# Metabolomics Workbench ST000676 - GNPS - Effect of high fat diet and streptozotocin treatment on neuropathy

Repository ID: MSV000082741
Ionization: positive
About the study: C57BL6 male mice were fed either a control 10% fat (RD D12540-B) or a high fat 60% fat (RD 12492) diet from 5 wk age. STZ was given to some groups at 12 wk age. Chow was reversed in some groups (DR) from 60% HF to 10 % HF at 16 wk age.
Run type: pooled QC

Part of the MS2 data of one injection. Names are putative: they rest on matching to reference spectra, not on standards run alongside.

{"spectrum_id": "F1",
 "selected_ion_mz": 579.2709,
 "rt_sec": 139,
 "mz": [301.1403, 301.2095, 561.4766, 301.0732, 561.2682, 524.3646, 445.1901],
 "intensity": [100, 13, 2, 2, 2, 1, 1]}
No confident match or formula.

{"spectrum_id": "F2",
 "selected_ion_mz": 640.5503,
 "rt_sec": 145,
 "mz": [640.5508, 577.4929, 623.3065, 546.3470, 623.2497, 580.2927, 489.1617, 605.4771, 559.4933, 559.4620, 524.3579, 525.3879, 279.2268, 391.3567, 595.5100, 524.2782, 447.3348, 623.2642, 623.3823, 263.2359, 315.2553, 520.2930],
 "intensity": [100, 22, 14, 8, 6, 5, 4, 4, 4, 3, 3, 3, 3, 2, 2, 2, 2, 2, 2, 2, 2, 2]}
No confident match or formula.

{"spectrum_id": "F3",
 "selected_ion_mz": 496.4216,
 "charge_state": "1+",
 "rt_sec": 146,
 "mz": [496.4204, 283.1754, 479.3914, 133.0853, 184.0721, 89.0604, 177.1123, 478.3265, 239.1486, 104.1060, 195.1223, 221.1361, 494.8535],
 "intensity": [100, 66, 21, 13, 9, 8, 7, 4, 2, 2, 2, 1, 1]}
Likely formula C26H54O7 ([M+NH4]+, ion C26H58NO7+). Likely class: Organooxygen compounds.
Possible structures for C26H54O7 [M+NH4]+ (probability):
3,6,9,12,15,18-Hexaoxadotriacontan-1-ol, CCCCCCCCCCCCCCOCCOCCOCCOCCOCCOCCO 48%
CCCCCCCCCCCCC(C)OCCOCCOCCOCCOCCOCCO (in silico) 5%
not listed 47%
Peak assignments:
496.4204: C26H58NO7+ (precursor)
479.3914: C26H55O7+
283.1754: C12H27O7+

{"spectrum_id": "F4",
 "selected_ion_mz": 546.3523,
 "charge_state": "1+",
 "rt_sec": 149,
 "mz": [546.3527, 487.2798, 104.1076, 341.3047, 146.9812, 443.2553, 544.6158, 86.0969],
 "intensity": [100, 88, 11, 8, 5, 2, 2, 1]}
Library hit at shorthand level: LPC 18:0 | C26H54NO7P | [M+Na]+.
Peak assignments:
546.3527: C26H54NNaO7P+ (precursor)
487.2798: C23H45NaO7P+
443.2553: C21H41NaO6P+
341.3047: C21H41O3+
146.9812: C2H5NaO4P+
104.1076: C5H14NO+

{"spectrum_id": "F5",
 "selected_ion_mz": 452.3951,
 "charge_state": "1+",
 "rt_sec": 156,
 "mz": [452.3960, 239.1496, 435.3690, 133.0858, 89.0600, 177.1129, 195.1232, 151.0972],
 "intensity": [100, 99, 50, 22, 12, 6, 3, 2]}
Likely formula C24H50O6 ([M+NH4]+, ion C24H54NO6+).
Possible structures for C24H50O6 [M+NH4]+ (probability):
CCCCCCCCCCCCCCOCCOCCOCCOCCOCCO 43%
CCCCCCCCCCCCC(C)OCCOCCOCCOCCOCCO (in silico) 5%
not listed 52%
Peak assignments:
452.3960: C24H54NO6+ (precursor)
435.3690: C24H51O6+
239.1496: C10H23O6+

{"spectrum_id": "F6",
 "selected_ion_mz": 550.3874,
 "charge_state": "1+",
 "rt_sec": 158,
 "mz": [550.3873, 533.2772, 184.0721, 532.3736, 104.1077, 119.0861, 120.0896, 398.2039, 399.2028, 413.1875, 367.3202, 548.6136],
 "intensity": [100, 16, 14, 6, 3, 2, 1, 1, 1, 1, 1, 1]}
Fragments are those of a lysophosphatidylcholine. Mass fits LPC 20:1, C28H56NO7P, as [M+H]+.
Peak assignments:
550.3873: C28H57NO7P+ (precursor)
532.3736: C28H55NO6P+
184.0721: C5H15NO4P+
119.0861: C9H11+
104.1077: C5H14NO+

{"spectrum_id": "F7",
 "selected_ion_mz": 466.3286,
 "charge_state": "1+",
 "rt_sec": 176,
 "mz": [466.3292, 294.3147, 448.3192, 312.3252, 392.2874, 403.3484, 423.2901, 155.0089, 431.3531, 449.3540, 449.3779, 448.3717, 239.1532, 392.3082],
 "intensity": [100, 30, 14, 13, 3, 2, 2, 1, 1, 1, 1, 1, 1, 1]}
Likely formula C23H48NO6P ([M+H]+, ion C23H49NO6P+).
Peak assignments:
466.3292: C23H49NO6P+ (precursor)
448.3192: C23H47NO5P+
423.2901: C21H44O6P+
312.3252: C20H42NO+
294.3147: C20H40N+

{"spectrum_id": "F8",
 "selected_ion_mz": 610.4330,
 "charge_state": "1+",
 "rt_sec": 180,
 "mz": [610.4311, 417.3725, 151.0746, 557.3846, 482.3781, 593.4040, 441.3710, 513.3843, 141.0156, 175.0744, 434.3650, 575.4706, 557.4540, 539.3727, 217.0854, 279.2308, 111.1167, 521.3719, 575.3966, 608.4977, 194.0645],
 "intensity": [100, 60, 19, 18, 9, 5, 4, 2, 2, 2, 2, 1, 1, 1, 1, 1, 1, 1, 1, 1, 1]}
Likely formula C34H56O8 ([M+NH4]+, ion C34H60NO8+).
Possible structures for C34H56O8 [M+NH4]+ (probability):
Cc1c(OC2OC(C(=O)O)C(O)C(O)C2O)cc2c(c1C)OC(C)(CCCC(C)CCCC(C)CCCC(C)C)CC2 (in silico) 19%
not listed 81%
Peak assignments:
610.4311: C34H60NO8+ (precursor)
593.4040: C34H57O8+
557.3846: C34H53O6+
482.3781: C32H50O3+•
441.3710: C30H49O2+
417.3725: C28H49O2+
151.0746: C9H11O2+

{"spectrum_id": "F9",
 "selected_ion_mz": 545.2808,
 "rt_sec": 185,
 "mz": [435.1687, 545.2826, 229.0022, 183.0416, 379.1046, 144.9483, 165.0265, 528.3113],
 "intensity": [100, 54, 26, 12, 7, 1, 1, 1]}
No confident match or formula.

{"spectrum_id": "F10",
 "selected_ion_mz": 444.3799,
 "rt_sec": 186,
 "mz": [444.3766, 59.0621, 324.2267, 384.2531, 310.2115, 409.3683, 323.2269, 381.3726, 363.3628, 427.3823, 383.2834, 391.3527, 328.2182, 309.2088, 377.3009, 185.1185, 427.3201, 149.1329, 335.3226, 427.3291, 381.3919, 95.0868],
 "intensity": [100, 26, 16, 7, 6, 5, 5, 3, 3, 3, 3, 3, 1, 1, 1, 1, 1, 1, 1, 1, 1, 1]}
Not annotated.

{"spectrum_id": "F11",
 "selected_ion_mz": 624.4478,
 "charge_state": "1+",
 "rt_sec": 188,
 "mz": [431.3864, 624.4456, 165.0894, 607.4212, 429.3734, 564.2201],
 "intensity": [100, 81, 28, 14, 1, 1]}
Likely formula C35H58O8 ([M+NH4]+, ion C35H62NO8+). Likely class: Prenol lipids.
Possible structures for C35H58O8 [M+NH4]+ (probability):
Cc1c(C)c2c(c(C)c1OC1OC(C(=O)O)C(O)C(O)C1O)CCC(C)(CCCC(C)CCCC(C)CCCC(C)C)O2 (in silico) 23%
not listed 77%
Peak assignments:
624.4456: C35H62NO8+ (precursor)
607.4212: C35H59O8+
431.3864: C29H51O2+

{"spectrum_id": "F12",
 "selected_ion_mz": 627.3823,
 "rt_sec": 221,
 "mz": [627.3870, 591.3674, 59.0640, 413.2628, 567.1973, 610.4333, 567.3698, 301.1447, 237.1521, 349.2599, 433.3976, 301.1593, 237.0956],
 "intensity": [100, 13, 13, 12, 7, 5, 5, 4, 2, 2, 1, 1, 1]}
Unknown.

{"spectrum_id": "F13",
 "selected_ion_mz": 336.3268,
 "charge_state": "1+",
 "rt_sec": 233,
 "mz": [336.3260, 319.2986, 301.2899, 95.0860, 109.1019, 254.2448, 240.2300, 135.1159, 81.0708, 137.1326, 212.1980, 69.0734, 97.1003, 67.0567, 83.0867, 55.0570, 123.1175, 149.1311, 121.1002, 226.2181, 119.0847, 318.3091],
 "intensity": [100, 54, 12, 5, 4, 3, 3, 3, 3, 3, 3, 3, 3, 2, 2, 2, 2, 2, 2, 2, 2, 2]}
Composition C22H42NO+; not identified further.
Peak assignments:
336.3260: C22H42NO+ (precursor)
319.2986: C22H39O+
301.2899: C22H37+
137.1326: C10H17+
135.1159: C10H15+
123.1175: C9H15+
109.1019: C8H13+
97.1003: C7H13+
95.0860: C7H11+
81.0708: C6H9+

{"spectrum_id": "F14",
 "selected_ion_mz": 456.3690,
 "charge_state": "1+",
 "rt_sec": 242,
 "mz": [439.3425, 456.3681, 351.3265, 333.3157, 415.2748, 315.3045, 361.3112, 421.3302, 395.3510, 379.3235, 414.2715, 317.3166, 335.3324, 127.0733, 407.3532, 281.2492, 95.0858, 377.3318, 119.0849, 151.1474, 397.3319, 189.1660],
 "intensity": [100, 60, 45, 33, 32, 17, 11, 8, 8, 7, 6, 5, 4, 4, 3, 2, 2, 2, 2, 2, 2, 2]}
Likely formula C26H46O5 ([M+NH4]+, ion C26H50NO5+).
Possible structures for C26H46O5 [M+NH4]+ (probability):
CCCCCCCCCCCCCCCCCC=C1CC(CO)(COC(C)=O)OC1=O 23%
not listed 77%
Peak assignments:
456.3681: C26H50NO5+ (precursor)
439.3425: C26H47O5+
421.3302: C26H45O4+
395.3510: C25H47O3+
379.3235: C24H43O3+
361.3112: C24H41O2+
351.3265: C23H43O2+
335.3324: C23H43O+
333.3157: C23H41O+
315.3045: C23H39+

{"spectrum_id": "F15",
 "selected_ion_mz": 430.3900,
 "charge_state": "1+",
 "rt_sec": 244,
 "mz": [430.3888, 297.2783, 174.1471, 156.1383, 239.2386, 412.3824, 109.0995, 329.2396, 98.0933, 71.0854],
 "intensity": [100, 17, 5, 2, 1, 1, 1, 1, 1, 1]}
Likely formula C25H51NO4 ([M+H]+, ion C25H52NO4+).
Possible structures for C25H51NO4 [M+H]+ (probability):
CCCCCCCCCCCCCCCC(=O)OC(C)CN(CC(C)O)CC(C)O (in silico) 17%
not listed 83%
Peak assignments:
430.3888: C25H52NO4+ (precursor)
297.2783: C19H37O2+
239.2386: C16H31O+
156.1383: C9H18NO+

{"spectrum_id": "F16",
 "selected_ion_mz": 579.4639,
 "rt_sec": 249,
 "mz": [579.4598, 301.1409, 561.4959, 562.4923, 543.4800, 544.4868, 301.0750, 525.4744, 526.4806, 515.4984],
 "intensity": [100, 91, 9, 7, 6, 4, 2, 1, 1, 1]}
Unassigned.

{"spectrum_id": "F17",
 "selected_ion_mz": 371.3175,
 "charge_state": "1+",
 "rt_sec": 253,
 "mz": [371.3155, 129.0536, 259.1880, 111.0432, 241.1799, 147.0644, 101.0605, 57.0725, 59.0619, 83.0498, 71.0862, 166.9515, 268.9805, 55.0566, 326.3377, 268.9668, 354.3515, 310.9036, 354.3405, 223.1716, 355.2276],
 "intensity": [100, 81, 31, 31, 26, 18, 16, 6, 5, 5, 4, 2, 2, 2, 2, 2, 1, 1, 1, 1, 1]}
[M+H]+, C22H42O4, CCCCC(CC)COC(=O)CCCCC(=O)OCC(CC)CCCC, Di(2-ethylhexyl) adipate [level 2].
Peak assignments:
371.3155: C22H43O4+ (precursor)
241.1799: C14H25O3+
147.0644: C6H11O4+
129.0536: C6H9O3+
111.0432: C6H7O2+
101.0605: C5H9O2+
83.0498: C5H7O+
71.0862: C5H11+

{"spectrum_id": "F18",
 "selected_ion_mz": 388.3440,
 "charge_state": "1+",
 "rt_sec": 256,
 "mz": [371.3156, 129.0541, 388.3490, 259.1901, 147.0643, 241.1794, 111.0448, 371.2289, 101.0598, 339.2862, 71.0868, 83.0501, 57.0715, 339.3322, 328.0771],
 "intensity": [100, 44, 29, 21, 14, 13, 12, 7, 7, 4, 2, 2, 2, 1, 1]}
Composition C22H46NO4+; not identified further. Likely class: Fatty Acyls.
Peak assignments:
371.3156: C22H43O4+
259.1901: C14H27O4+
147.0643: C6H11O4+
129.0541: C6H9O3+
111.0448: C6H7O2+
101.0598: C5H9O2+

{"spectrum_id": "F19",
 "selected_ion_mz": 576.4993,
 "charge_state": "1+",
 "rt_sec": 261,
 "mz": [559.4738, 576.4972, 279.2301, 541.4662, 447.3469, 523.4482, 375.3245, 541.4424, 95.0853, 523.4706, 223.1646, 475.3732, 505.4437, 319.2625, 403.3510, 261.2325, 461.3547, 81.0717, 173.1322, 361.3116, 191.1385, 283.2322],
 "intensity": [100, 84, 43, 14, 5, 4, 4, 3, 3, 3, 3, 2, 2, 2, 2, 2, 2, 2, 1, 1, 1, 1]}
Likely formula C36H62O4 ([M+NH4]+, ion C36H66NO4+). Likely class: Fatty Acyls.
Peak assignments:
576.4972: C36H66NO4+ (precursor)
559.4738: C36H63O4+
523.4482: C36H59O2+
447.3469: C28H47O4+
279.2301: C18H31O2+

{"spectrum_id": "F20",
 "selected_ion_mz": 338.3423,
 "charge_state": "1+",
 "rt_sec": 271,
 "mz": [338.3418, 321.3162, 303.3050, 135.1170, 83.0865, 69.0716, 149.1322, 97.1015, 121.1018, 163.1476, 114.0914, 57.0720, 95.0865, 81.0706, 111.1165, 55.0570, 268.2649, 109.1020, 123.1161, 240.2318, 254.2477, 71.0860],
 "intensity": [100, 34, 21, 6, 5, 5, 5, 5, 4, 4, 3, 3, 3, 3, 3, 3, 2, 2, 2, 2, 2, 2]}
Lipid FA 22:1 amide (C22H43NO, [M+H]+), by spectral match.
Peak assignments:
338.3418: C22H44NO+ (precursor)
321.3162: C22H41O+
303.3050: C22H39+
254.2477: C16H32NO+
240.2318: C15H30NO+
163.1476: C12H19+
149.1322: C11H17+
135.1170: C10H15+
123.1161: C9H15+
121.1018: C9H13+
114.0914: C6H12NO+
111.1165: C8H15+
109.1020: C8H13+
97.1015: C7H13+
95.0865: C7H11+
83.0865: C6H11+
81.0706: C6H9+
71.0860: C5H11+

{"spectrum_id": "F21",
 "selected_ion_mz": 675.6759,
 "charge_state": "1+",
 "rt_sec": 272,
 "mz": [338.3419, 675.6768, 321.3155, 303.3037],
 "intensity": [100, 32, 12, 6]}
Composition C44H87N2O2+; not identified further.
Peak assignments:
675.6768: C44H87N2O2+ (precursor)
338.3419: C22H44NO+
321.3155: C22H41O+
303.3037: C22H39+

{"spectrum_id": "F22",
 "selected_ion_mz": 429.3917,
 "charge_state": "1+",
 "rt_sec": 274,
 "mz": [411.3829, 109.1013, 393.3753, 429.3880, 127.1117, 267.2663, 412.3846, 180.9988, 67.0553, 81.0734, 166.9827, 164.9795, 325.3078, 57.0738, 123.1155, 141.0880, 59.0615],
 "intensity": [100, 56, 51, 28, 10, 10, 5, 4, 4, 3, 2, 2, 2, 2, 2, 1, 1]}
Likely formula C26H52O4 ([M+H]+, ion C26H53O4+). Likely class: Fatty Acyls.
Peak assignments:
411.3829: C26H51O3+
393.3753: C26H49O2+
267.2663: C18H35O+
127.1117: C8H15O+
109.1013: C8H13+

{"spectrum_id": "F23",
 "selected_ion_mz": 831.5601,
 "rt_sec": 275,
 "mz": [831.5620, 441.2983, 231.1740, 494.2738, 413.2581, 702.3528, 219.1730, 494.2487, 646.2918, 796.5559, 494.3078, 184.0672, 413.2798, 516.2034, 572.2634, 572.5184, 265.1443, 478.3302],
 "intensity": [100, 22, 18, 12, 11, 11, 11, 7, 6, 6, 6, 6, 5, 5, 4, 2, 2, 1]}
Not annotated.

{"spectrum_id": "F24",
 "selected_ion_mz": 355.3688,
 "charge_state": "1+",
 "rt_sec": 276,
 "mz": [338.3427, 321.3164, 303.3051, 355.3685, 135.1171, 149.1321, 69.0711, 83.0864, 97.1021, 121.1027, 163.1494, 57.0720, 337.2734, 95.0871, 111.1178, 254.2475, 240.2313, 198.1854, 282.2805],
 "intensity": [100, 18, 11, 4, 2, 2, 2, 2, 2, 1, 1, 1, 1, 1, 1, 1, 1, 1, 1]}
Composition C22H47N2O+; not identified further.
Peak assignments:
355.3685: C22H47N2O+ (precursor)
338.3427: C22H44NO+

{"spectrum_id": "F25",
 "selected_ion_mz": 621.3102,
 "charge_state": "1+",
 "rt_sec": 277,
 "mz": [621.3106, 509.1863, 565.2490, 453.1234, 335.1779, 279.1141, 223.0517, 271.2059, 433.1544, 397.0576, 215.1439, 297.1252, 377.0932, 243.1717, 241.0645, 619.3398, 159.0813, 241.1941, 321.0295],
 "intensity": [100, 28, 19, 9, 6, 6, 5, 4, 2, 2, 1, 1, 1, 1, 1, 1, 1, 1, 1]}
Likely formula C33H50O7P2 ([M+H]+, ion C33H51O7P2+).
Possible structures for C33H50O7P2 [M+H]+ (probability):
CC(C)(C)c1ccc(OP2OCC3(CO2)COP(=O)(Oc2ccc(C(C)(C)C)cc2C(C)(C)C)OC3)c(C(C)(C)C)c1 30%
CC(C)(C)c1ccc(OP2(=O)OCC3(CO2)COP(=O)(c2ccc(C(C)(C)C)cc2C(C)(C)C)OC3)c(C(C)(C)C)c1 (in silico) 4%
not listed 66%
Peak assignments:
621.3106: C33H51O7P2+ (precursor)
565.2490: C29H43O7P2+
509.1863: C25H35O7P2+
453.1234: C21H27O7P2+
433.1544: C19H31O7P2+
397.0576: C17H19O7P2+
271.2059: C19H27O+
223.0517: C11H12O3P+
215.1439: C15H19O+
